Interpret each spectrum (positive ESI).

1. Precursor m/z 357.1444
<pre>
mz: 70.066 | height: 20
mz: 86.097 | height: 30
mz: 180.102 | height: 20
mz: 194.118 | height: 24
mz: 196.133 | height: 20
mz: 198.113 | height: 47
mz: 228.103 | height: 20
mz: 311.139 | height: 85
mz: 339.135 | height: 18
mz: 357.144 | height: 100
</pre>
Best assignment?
Unknown. Eluted at 570 s.

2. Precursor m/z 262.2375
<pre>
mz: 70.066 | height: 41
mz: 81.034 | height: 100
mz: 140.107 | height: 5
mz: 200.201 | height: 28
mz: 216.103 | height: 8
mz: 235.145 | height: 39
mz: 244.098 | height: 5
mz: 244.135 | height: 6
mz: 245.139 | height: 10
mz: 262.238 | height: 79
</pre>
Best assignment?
Composition C14H32NO3+; not identified further. Eluted at 571 s.
Assigned peaks: 70.066 = C4H8N+; 81.034 = C5H5O+; 140.107 = C8H14NO+; 200.201 = C12H26NO+ (C2H6O2 lost); 262.238 = C14H32NO3+ precursor

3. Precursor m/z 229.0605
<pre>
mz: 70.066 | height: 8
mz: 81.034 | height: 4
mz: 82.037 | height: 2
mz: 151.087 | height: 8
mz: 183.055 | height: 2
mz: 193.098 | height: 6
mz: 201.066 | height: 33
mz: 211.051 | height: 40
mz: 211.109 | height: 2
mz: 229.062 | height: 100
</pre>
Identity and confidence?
Likely formula C12H8N2O3 ([M+H]+, ion C12H9N2O3+). Eluted at 568 s.
Assigned peaks: 81.034 = C5H5O+; 183.055 = C11H7N2O+ (CH2O2 lost); 201.066 = C11H9N2O2+ (CO lost); 211.051 = C12H7N2O2+ (H2O lost); 229.062 = C12H9N2O3+ precursor

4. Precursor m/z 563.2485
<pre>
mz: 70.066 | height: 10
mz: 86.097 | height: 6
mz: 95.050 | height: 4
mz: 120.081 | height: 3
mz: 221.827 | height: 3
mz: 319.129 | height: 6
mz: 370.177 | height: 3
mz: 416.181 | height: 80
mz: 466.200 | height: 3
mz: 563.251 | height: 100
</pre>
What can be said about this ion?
Likely formula C28H36N4O7 ([M+Na]+, ion C28H36N4NaO7+). Eluted at 572 s.
Assigned peaks: 70.066 = C4H8N+; 86.097 = C5H12N+; 95.050 = C6H7O+; 120.081 = C8H10N+; 319.129 = C14H20N2NaO5+; 416.181 = C19H27N3NaO6+; 466.200 = C25H28N3O6+ (C3H8NNaO lost); 563.251 = C28H36N4NaO7+ precursor

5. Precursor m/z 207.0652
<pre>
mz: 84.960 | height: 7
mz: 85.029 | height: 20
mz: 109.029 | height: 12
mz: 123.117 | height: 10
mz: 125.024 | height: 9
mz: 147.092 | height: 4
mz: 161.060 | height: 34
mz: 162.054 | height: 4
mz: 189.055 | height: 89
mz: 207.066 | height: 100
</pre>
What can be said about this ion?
Likely formula C11H10O4 ([M+H]+, ion C11H11O4+). Eluted at 569 s.
Assigned peaks: 85.029 = C4H5O2+; 109.029 = C6H5O2+ (C5H6O2 lost); 125.024 = C6H5O3+ (C5H6O lost); 161.060 = C10H9O2+ (CH2O2 lost); 189.055 = C11H9O3+ (H2O lost); 207.066 = C11H11O4+ precursor

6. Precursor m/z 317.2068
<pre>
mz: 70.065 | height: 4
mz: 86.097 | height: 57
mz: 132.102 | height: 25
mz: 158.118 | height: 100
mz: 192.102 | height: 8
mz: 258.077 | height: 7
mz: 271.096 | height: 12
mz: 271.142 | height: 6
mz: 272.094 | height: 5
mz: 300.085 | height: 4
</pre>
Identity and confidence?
Likely formula C15H28N2O5 ([M+H]+, ion C15H29N2O5+). Likely class: Carboxylic acids and derivatives. Eluted at 572 s.
Assigned peaks: 70.065 = C4H8N+; 86.097 = C5H12N+; 132.102 = C6H14NO2+; 158.118 = C8H16NO2+

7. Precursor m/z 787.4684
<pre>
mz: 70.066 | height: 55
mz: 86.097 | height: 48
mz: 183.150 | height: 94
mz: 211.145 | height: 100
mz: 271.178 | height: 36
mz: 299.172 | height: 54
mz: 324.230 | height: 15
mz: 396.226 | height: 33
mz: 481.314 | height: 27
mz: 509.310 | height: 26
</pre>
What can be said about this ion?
Likely formula C39H62N8O9 ([M+H]+, ion C39H63N8O9+). Eluted at 571 s.
Assigned peaks: 70.066 = C4H8N+; 86.097 = C5H12N+; 183.150 = C10H19N2O+; 211.145 = C11H19N2O2+; 271.178 = C12H23N4O3+; 324.230 = C17H30N3O3+; 509.310 = C24H41N6O6+

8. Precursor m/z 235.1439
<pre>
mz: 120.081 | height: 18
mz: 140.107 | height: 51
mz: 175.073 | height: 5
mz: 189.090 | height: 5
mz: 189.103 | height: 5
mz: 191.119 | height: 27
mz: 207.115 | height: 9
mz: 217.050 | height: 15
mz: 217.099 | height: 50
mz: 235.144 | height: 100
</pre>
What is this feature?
Composition C13H19N2O2+; not identified further. Possibly formed in the source. Eluted at 567 s.
Assigned peaks: 120.081 = C8H10N+; 140.107 = C8H14NO+ (C5H5NO lost); 189.103 = C11H13N2O+ (C2H6O lost); 191.119 = C11H15N2O+ (C2H4O lost); 235.144 = C13H19N2O2+ precursor

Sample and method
Source given for the study: cereal vinegar sediment (food)
Mass spectrometer: Q Exactive HF-X
Sample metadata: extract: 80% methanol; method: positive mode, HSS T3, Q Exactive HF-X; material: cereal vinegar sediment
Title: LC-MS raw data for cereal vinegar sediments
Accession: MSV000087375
